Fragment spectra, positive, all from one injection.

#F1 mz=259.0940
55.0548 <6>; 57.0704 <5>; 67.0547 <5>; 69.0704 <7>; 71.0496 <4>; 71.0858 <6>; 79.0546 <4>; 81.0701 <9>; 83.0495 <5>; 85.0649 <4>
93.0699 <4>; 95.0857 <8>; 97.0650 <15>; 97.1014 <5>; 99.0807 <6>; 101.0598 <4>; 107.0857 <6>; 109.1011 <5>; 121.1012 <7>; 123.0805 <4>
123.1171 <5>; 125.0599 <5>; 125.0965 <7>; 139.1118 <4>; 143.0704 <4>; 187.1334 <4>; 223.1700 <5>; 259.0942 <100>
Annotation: C13H16NaO4+; most likely C13H16O4 as [M+Na]+. No structure assigned. tR 3.0 min.

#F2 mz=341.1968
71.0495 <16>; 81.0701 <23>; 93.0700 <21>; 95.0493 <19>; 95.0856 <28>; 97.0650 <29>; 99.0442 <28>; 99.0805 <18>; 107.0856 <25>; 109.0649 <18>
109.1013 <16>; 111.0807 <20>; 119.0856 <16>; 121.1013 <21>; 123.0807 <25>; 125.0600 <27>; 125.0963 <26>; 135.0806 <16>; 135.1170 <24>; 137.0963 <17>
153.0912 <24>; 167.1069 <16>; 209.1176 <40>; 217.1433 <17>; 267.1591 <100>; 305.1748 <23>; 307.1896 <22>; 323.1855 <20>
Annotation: Composition C18H29O6+; not identified further. tR 3.0 min.

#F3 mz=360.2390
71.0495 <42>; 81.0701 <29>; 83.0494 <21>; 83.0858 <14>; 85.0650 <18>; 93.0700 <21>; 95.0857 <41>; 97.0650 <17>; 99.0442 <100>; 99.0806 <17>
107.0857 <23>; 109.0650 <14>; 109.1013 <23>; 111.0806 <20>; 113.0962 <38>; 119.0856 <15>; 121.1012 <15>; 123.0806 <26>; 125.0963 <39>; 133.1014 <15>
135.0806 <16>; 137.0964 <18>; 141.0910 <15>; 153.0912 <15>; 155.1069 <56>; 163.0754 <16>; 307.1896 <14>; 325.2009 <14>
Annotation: C18H34NO6+; most likely C18H30O6 as [M+NH4]+. No structure assigned. tR 3.0 min.

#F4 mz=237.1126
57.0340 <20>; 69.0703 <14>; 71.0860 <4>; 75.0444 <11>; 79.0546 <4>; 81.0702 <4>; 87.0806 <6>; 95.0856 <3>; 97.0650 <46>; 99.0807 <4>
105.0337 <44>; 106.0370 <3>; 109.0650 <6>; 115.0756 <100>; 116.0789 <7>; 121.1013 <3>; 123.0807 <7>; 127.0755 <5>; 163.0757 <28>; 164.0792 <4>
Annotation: C13H17O4+; most likely C13H16O4 as [M+H]+. No structure assigned. Class: Benzene and substituted derivatives. tR 3.1 min.

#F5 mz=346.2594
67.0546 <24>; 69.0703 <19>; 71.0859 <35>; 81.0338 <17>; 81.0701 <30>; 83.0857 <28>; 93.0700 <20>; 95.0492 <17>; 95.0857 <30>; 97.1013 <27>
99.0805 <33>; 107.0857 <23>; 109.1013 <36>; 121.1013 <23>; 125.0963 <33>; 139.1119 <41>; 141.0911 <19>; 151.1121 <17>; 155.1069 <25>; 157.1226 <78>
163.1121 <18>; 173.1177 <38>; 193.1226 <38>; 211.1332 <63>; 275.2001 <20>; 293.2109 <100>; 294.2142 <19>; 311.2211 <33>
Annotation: C18H36NO5+; most likely C18H32O5 as [M+NH4]+. No structure assigned. tR 3.1 min.

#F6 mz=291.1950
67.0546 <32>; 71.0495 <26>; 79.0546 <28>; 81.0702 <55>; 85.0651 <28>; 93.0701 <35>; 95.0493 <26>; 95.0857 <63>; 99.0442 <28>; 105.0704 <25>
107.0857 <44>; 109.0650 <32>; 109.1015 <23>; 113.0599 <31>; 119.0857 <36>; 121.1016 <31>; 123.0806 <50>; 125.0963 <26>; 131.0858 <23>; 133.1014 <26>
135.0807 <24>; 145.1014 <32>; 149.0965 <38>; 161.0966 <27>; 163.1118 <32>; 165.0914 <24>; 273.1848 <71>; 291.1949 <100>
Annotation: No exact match. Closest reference: FA 18:4 ([M+H]+ 277.2162), shifted by +13.9793 (+O -H2). That gives C18H26O3 ([M+H]+). The scaffold is a hypothesis. tR 3.0 min.

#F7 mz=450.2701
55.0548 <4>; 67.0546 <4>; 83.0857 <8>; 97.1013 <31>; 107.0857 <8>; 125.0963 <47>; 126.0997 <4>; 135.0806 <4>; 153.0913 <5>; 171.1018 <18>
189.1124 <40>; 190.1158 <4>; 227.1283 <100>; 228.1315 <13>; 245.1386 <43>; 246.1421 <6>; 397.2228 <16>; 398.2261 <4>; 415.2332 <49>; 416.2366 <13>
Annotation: Tentative composition C21H40NO9+. tR 3.0 min.

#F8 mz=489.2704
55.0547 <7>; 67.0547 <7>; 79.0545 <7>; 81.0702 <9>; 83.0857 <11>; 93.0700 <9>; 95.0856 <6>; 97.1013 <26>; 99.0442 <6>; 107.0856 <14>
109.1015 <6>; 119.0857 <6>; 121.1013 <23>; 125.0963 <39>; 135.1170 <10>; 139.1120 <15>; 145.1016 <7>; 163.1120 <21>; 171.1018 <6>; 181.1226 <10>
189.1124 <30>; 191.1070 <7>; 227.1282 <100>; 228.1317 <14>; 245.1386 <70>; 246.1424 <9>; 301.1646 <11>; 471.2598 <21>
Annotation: Composition C24H41O10+; not identified further. tR 3.0 min.

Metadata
Species: Homo sapiens
Instrument: Q Exactive
Sample: time: day 2; material: arm skin swab; extract: ethanol-water (9:1); method: C18 reverse phase, positive ESI, Q Exactive
